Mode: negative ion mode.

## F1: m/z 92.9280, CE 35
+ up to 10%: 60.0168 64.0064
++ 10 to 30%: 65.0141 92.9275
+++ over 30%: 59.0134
Unassigned. Observed at 387 s.

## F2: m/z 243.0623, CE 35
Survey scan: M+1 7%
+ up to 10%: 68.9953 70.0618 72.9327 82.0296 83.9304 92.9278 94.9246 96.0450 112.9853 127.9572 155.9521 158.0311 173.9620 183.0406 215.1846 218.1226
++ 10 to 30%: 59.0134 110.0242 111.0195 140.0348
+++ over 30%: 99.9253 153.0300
C9H11N2O6-; most likely C9H12N2O6 as [M-H]-. No structure assigned. Likely class: Nucleoside and nucleotide analogues. Observed at 384 s.
Chance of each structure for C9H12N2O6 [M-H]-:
  Pseudouridine, O=c1[nH]cc(C2OC(CO)C(O)C2O)c(=O)[nH]1 (0.22)
  5-(3,4,5-trihydroxyoxan-2-yl)-1H-pyrimidine-2,4-dione, O=c1[nH]cc(C2OCC(O)C(O)C2O)c(=O)[nH]1 (0.05)
  O=C1C=NC(C2OC(CO)C(O)C2O)C(=O)N1 (0.03)
  something else (0.70)
Assigned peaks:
  m/z 59.0134 C2H3O2-
  m/z 82.0296 C4H4NO-
  m/z 96.0450 C5H6NO-
  m/z 110.0242 C5H4NO2-
  m/z 111.0195 C4H3N2O2-
  m/z 140.0348 C6H6NO3-
  m/z 153.0300 C6H5N2O3- (loss of C3H6O3)
  m/z 183.0406 C7H7N2O4- (loss of C2H4O2)

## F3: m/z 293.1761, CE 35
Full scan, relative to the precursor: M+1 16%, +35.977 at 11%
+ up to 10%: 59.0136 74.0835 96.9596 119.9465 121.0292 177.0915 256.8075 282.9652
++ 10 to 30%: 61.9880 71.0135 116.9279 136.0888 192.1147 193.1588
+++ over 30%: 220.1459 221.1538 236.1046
The ion is C17H25O4-. Likely class: Prenol lipids. Observed at 385 s.
Assigned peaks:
  m/z 59.0136 C2H3O2-
  m/z 71.0135 C3H3O2-
  m/z 121.0292 C7H5O2-
  m/z 136.0888 C9H12O-•
  m/z 177.0915 C11H13O2-
  m/z 192.1147 C12H16O2-•
  m/z 193.1588 C13H21O-
  m/z 220.1459 C14H20O2-•
  m/z 221.1538 C14H21O2- (loss of C3H4O2)
  m/z 236.1046 C13H16O4-•

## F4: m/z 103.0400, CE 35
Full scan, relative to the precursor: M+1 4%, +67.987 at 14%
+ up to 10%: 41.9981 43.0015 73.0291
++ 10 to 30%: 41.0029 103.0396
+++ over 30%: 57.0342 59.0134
The ion is C4H7O3-. Observed at 384 s.
Assigned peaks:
  m/z 41.0029 C2HO- (loss of C2H6O2)
  m/z 57.0342 C3H5O- (loss of CH2O2)
  m/z 59.0134 C2H3O2- (loss of C2H4O)
  m/z 73.0291 C3H5O2- (loss of CH2O)
  m/z 103.0396 precursor

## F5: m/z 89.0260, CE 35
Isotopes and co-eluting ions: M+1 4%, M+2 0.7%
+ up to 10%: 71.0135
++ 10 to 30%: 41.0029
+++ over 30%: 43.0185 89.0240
The ion is C3H5O3-. Observed at 385 s.
Assigned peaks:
  m/z 41.0029 C2HO- (loss of CH4O2)
  m/z 43.0185 C2H3O- (loss of CH2O2)
  m/z 89.0240 precursor

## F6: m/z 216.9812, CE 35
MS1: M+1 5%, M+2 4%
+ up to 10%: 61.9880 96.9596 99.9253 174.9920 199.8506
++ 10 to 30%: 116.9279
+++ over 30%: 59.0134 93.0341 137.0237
C7H5O6S-; most likely C7H6O6S as [M-H]-. No structure assigned. Likely class: Organic sulfuric acids and derivatives. Observed at 384 s.
Assigned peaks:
  m/z 93.0341 C6H5O-
  m/z 96.9596 HO4S-
  m/z 137.0237 C7H5O3- (loss of SO3)

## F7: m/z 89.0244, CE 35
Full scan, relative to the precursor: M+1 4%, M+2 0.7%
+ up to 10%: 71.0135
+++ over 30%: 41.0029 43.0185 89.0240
The ion is C3H5O3-. Observed at 385 s.
Assigned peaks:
  m/z 41.0029 C2HO- (loss of CH4O2)
  m/z 43.0185 C2H3O- (loss of CH2O2)
  m/z 89.0240 precursor

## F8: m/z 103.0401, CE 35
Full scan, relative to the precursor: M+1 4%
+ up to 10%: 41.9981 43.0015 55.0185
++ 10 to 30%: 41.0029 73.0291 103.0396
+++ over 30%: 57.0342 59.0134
The ion is C4H7O3-. Observed at 388 s.
Assigned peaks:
  m/z 41.0029 C2HO- (loss of C2H6O2)
  m/z 57.0342 C3H5O- (loss of CH2O2)
  m/z 59.0134 C2H3O2- (loss of C2H4O)
  m/z 73.0291 C3H5O2- (loss of CH2O)
  m/z 103.0396 precursor

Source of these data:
Organism or sample type: Homo sapiens
Acquired on: Thermo Orbitrap Fusion Lumos Tribrid
Preparation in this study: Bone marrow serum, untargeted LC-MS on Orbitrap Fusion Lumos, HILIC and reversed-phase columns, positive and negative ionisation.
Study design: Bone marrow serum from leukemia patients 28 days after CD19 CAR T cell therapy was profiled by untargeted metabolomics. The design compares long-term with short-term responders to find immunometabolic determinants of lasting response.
Sample metadata: treatment: CD19 CAR T cell therapy; time: day 28 after CAR T infusion; clinical group: leukemia, short-term responder to CD19 CAR T therapy; material: bone marrow serum; method: HILIC negative
Project: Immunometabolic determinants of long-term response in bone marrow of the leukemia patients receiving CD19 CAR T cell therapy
